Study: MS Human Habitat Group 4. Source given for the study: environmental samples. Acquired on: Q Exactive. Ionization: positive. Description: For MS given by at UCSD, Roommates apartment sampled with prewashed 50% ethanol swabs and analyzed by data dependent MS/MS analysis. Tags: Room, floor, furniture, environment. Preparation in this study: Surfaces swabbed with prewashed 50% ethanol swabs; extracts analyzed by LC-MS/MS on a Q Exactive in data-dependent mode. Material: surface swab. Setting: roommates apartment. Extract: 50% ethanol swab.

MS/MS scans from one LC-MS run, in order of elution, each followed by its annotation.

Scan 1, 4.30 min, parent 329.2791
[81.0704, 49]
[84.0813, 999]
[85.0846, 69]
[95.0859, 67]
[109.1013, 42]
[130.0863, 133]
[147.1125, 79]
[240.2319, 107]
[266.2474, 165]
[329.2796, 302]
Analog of FA 14:1 amide of lysine; mass difference -26.0157, -C2H2. Formula C18H36N2O3, [M+H]+. The link is tentative.
Peaks:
329.2796 = C18H37N2O3+ (precursor)
266.2474 = C17H32NO+ loss of CH5NO2
147.1125 = C6H15N2O2+ loss of C12H22O
130.0863 = C6H12NO2+ loss of C12H25NO
109.1013 = C8H13+
95.0859 = C7H11+
84.0813 = C5H10N+
81.0704 = C6H9+

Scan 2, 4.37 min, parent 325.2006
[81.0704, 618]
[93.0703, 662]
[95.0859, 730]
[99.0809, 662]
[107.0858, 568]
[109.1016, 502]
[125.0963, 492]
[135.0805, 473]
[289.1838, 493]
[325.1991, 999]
The ion is C18H29O5+. (p = 0.99).
Peaks:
325.1991 = C18H29O5+ (precursor)
135.0805 = C9H11O+ loss of C9H18O4
125.0963 = C8H13O+
109.1016 = C8H13+
107.0858 = C8H11+
99.0809 = C6H11O+
95.0859 = C7H11+
93.0703 = C7H9+
81.0704 = C6H9+

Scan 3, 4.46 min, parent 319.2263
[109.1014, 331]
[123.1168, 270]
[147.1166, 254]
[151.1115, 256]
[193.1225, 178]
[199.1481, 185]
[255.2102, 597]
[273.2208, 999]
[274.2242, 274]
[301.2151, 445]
No confident match or formula.
